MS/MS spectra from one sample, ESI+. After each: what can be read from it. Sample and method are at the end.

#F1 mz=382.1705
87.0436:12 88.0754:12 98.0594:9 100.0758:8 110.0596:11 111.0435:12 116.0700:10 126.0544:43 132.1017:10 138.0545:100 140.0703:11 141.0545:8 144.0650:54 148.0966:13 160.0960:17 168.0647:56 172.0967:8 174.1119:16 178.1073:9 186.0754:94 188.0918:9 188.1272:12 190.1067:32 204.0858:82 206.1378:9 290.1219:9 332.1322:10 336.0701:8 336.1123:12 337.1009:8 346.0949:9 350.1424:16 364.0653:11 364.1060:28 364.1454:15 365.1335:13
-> Likely formula C15H27NO10 ([M+H]+, ion C15H28NO10+). Estimated probability 0.94. Observed at 1.0 min.
Peaks: 350.1424 C14H24NO9+; 332.1322 C14H22NO8+; 290.1219 C12H20NO7+; 206.1378 C9H20NO4+; 204.0858 C8H14NO5+; 190.1067 C8H16NO4+; 188.1272 C9H18NO3+; 188.0918 C8H14NO4+; 186.0754 C8H12NO4+; 178.1073 C7H16NO4+; 174.1119 C8H16NO3+; 172.0967 C8H14NO3+; 168.0647 C8H10NO3+; 160.0960 C7H14NO3+; 148.0966 C6H14NO3+; 144.0650 C6H10NO3+; 141.0545 C7H9O3+; 140.0703 C7H10NO2+; 138.0545 C7H8NO2+; 132.1017 C6H14NO2+; 126.0544 C6H8NO2+; 116.0700 C5H10NO2+; 111.0435 C6H7O2+; 110.0596 C6H8NO+; 100.0758 C5H10NO+; 98.0594 C5H8NO+; 88.0754 C4H10NO+; 87.0436 C4H7O2+

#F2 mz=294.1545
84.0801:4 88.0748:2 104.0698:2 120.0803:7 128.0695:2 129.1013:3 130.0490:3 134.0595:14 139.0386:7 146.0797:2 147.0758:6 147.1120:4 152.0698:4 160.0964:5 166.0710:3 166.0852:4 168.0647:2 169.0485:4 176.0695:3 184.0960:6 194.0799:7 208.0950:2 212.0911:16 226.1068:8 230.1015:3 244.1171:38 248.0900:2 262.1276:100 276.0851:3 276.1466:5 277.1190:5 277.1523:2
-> Likely formula C12H23NO7 ([M+H]+, ion C12H24NO7+). Estimated probability 0.84. Observed at 1.1 min.
Peaks: 262.1276 C11H20NO6+; 244.1171 C11H18NO5+; 226.1068 C11H16NO4+; 212.0911 C10H14NO4+; 194.0799 C10H12NO3+; 184.0960 C9H14NO3+; 160.0964 C7H14NO3+; 152.0698 C8H10NO2+; 139.0386 C7H7O3+; 134.0595 C8H8NO+; 120.0803 C8H10N+
Possible structures for C12H23NO7 [M+H]+ (probability): COC1OC(C)C(NC(=O)C(O)CCO)C(O)C1OC, p=8%; COC1OC(CO)C(O)C(O)C1CC1NCC(O)C1O, p=7%; none of these, p=85%

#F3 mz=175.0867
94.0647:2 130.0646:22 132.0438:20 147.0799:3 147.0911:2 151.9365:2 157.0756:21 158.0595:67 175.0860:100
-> Ion formula C10H11N2O+; adduct and structure open. Estimated probability 1.00. Observed at 1.4 min.
Peaks: 175.0860 C10H11N2O+ (precursor); 158.0595 C10H8NO+; 157.0756 C10H9N2+; 132.0438 C8H6NO+; 130.0646 C9H8N+

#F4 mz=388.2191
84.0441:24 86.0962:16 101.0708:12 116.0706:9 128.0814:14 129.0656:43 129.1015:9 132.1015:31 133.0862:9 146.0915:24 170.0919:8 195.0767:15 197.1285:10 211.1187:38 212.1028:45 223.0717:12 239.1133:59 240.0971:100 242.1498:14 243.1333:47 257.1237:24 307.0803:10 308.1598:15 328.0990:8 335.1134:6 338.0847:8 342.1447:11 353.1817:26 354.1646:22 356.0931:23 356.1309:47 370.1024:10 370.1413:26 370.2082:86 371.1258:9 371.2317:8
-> Likely formula C16H29N5O6 ([M+H]+, ion C16H30N5O6+). Estimated probability 0.95. Observed at 1.8 min.
Peaks: 308.1598 C15H22N3O4+; 257.1237 C10H17N4O4+; 243.1333 C11H19N2O4+; 242.1498 C11H20N3O3+; 240.0971 C10H14N3O4+; 239.1133 C10H15N4O3+; 212.1028 C9H14N3O3+; 211.1187 C9H15N4O2+; 197.1285 C10H17N2O2+; 170.0919 C7H12N3O2+; 146.0915 C5H12N3O2+; 133.0862 C6H13O3+; 132.1015 C6H14NO2+; 129.1015 C6H13N2O+; 129.0656 C5H9N2O2+; 128.0814 C5H10N3O+; 116.0706 C5H10NO2+; 101.0708 C4H9N2O+; 86.0962 C5H12N+; 84.0441 C4H6NO+
Possible structures for C16H29N5O6 [M+H]+ (probability): Gln-Gln-Leu, CC(C)CC(NC(=O)C(CCC(N)=O)NC(=O)C(N)CCC(N)=O)C(=O)O, p=28%; Gln-Gln-Ile, CCC(C)C(NC(=O)C(CCC(N)=O)NC(=O)C(N)CCC(N)=O)C(=O)O, p=15%; none of these, p=57%

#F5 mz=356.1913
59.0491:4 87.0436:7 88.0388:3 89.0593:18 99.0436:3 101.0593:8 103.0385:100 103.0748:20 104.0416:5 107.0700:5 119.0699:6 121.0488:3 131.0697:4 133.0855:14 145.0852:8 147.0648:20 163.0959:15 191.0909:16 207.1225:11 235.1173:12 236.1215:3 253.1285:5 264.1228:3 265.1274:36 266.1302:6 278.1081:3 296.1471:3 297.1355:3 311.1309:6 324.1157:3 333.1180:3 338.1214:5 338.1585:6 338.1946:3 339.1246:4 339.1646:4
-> Likely formula C14H26O9 ([M+NH4]+, ion C14H30NO9+). Estimated probability 0.76. Observed at 2.7 min.
Peaks: 339.1646 C14H27O9+; 265.1274 C11H21O7+; 235.1173 C10H19O6+; 207.1225 C9H19O5+; 191.0909 C8H15O5+; 163.0959 C7H15O4+; 147.0648 C6H11O4+; 145.0852 C7H13O3+; 133.0855 C6H13O3+; 119.0699 C5H11O3+; 107.0700 C4H11O3+; 103.0748 C5H11O2+; 103.0385 C4H7O3+; 101.0593 C5H9O2+; 89.0593 C4H9O2+; 87.0436 C4H7O2+
Possible structures for C14H26O9 [M+NH4]+ (probability): CCOC(=O)COCCOCCOCCOCCOCC(=O)O, p=21%; none of these, p=79%

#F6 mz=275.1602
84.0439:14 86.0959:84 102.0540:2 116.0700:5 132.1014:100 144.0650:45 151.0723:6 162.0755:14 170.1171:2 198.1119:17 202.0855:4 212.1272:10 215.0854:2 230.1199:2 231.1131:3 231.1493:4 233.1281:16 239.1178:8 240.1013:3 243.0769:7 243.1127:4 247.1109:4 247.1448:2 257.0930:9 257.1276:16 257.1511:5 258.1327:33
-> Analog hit: gamma-Glutamylleucine | CC(C)CC(NC(=O)CCC(N)C(=O)O)C(=O)O | [M+H]+ | delta +14.0157 | +CH2. Ion C12H23N2O5+, neutral C12H22N2O5. Treat the relationship as a lead only. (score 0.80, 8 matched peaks). Observed at 2.8 min.
Peaks: 258.1327 C12H20NO5+; 212.1272 C11H18NO3+; 198.1119 C10H16NO3+; 170.1171 C9H16NO2+; 144.0650 C6H10NO3+; 132.1014 C6H14NO2+; 116.0700 C5H10NO2+; 102.0540 C4H8NO2+; 86.0959 C5H12N+; 84.0439 C4H6NO+

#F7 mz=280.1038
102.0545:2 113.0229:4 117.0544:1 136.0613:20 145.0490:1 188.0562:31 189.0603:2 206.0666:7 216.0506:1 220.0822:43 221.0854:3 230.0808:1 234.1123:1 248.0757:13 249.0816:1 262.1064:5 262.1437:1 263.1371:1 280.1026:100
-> Likely formula C11H13N5O4 ([M+H]+, ion C11H14N5O4+). Estimated probability 0.95. Observed at 2.9 min.
Peaks: 280.1026 C11H14N5O4+ (precursor); 220.0822 C9H10N5O2+; 206.0666 C8H8N5O2+; 188.0562 C8H6N5O+; 136.0613 C5H6N5+; 113.0229 C5H5O3+; 102.0545 C4H8NO2+
Possible structures for C11H13N5O4 [M+H]+ (probability): COC(=O)CC(Nc1ncnc2nc[nH]c12)C(=O)OC (in silico), p=17%; none of these, p=83%

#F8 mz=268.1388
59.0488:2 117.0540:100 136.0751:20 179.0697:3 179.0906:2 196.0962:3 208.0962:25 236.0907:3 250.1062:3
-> Likely formula C10H18O7 ([M+NH4]+, ion C10H22NO7+). Class: Carboxylic acids and derivatives. Estimated probability 0.96. Observed at 3.6 min.
Peaks: 117.0540 C5H9O3+

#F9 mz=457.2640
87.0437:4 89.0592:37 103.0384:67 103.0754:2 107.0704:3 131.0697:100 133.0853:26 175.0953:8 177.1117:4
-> Best ion formula, uncertain: C20H41O11+. Estimated probability 0.79. Observed at 4.7 min.
Peaks: 175.0953 C8H15O4+; 133.0853 C6H13O3+; 131.0697 C6H11O3+; 103.0384 C4H7O3+; 89.0592 C4H9O2+

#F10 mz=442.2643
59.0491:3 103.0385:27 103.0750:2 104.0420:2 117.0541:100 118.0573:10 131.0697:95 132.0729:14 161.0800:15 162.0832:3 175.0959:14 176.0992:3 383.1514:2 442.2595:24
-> Likely formula C19H36O10 ([M+NH4]+, ion C19H40NO10+). Estimated probability 0.92. Observed at 5.2 min.
Peaks: 442.2595 C19H40NO10+ (precursor); 175.0959 C8H15O4+; 161.0800 C7H13O4+; 131.0697 C6H11O3+; 117.0541 C5H9O3+; 103.0385 C4H7O3+

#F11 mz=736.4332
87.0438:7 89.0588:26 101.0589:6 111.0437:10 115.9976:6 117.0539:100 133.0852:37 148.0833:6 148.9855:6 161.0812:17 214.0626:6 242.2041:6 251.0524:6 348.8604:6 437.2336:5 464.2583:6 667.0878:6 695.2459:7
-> Likely formula C32H62O17 ([M+NH4]+, ion C32H66NO17+). Estimated probability 0.94. Observed at 5.6 min.
Peaks: 133.0852 C6H13O3+; 117.0539 C5H9O3+; 111.0437 C6H7O2+; 101.0589 C5H9O2+; 89.0588 C4H9O2+; 87.0438 C4H7O2+
Possible structures for C32H62O17 [M+NH4]+ (probability): CCOC(=O)CCOCCOCCOCCOCCOCCOCCOCCOCCOCCOCCOCCOCCOCC(=O)OC, p=37%; COC(=O)CCOCCOCCOCCOCCOCCOCCOCCOCCOCCOCCOCCOCCOCCC(=O)OC, p=19%; CCOC(=O)CCOCCOCCOCCOCCOCCOCCOCCOCCOCCOCCOCCOCCOCCC(=O)O, p=4%; none of these, p=40%

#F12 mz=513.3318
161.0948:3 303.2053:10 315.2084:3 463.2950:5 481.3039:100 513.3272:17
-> Likely formula C30H44N2O5 ([M+H]+, ion C30H45N2O5+). Estimated probability 0.90. Observed at 6.0 min.
Peaks: 513.3272 C30H45N2O5+ (precursor); 481.3039 C29H41N2O4+; 463.2950 C29H39N2O3+; 303.2053 C18H27N2O2+

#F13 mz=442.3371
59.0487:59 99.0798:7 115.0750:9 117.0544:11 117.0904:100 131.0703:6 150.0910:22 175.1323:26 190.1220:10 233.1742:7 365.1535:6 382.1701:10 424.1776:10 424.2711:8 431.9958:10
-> Ion formula C21H48NO8+; adduct and structure open. Estimated probability 0.99. Observed at 6.5 min.
Peaks: 233.1742 C12H25O4+; 190.1220 C12H16NO+; 175.1323 C9H19O3+; 150.0910 C9H12NO+; 131.0703 C6H11O3+; 117.0904 C6H13O2+; 117.0544 C5H9O3+; 115.0750 C6H11O2+; 99.0798 C6H11O+; 59.0487 C3H7O+

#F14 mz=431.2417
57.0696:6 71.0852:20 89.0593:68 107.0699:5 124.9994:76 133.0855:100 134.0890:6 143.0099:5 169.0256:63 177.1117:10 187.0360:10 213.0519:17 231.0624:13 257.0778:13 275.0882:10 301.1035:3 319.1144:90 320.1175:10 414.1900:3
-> Likely formula C18H39O9P ([M+H]+, ion C18H40O9P+). Estimated probability 0.99. Observed at 7.3 min.
Peaks: 319.1144 C10H24O9P+; 275.0882 C8H20O8P+; 257.0778 C8H18O7P+; 231.0624 C6H16O7P+; 213.0519 C6H14O6P+; 187.0360 C4H12O6P+; 177.1117 C8H17O4+; 169.0256 C4H10O5P+; 143.0099 C2H8O5P+; 133.0855 C6H13O3+; 124.9994 C2H6O4P+; 107.0699 C4H11O3+; 89.0593 C4H9O2+; 71.0852 C5H11+; 57.0696 C4H9+
Possible structures for C18H39O9P [M+H]+ (probability): CCCCCCCCOCCOCCOCCOCCOCCOP(=O)(O)O (in silico), p=10%; none of these, p=90%

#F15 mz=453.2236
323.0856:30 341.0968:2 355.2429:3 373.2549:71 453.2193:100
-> Likely formula C18H39O9P ([M+Na]+, ion C18H39NaO9P+). Estimated probability 0.93. Observed at 7.3 min.
Peaks: 453.2193 C18H39NaO9P+ (precursor); 373.2549 C18H38NaO6+; 323.0856 C10H21NaO8P+
Possible structures for C18H39O9P [M+Na]+ (probability): CCCCCCCCOCCOCCOCCOCCOCCOP(=O)(O)O (in silico), p=13%; CCCCC(CC)COCCOCCOCCOCCOCCOP(=O)(O)O (in silico), p=3%; none of these, p=84%

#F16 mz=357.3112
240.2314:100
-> Ion formula C20H41N2O3+; adduct and structure open. Estimated probability 1.00. Observed at 7.6 min.
Peaks: 240.2314 C15H30NO+
Possible structures for C20H41N2O3 [M]+ (probability): CCCCCCCCCCCC(=O)NCCC[N+](C)(C)CC(=O)OC, p=11%; none of these, p=89%

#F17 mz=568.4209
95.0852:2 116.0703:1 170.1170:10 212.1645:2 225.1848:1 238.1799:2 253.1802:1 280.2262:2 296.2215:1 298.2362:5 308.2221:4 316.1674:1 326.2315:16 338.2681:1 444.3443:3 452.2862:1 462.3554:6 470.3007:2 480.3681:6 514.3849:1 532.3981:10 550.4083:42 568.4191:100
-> Best ion formula, uncertain: C32H58NO7+. Estimated probability 0.82. Observed at 7.7 min.
Peaks: 568.4191 C32H58NO7+ (precursor); 550.4083 C32H56NO6+; 532.3981 C32H54NO5+; 462.3554 C28H48NO4+; 326.2315 C18H32NO4+; 298.2362 C17H32NO3+; 280.2262 C17H30NO2+; 238.1799 C14H24NO2+; 170.1170 C9H16NO2+; 95.0852 C7H11+

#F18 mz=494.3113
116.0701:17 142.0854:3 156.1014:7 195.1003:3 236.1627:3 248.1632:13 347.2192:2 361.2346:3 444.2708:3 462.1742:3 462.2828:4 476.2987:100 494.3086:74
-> Ion formula C27H44NO7+; adduct and structure open. Estimated probability 1.00. Observed at 7.8 min.
Peaks: 494.3086 C27H44NO7+ (precursor); 476.2987 C27H42NO6+; 462.2828 C26H40NO6+; 248.1632 C15H22NO2+; 156.1014 C8H14NO2+; 116.0701 C5H10NO2+

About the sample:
Source given for the study: environmental samples
Mass spectrometer: LTQ Orbitrap Elite
Material: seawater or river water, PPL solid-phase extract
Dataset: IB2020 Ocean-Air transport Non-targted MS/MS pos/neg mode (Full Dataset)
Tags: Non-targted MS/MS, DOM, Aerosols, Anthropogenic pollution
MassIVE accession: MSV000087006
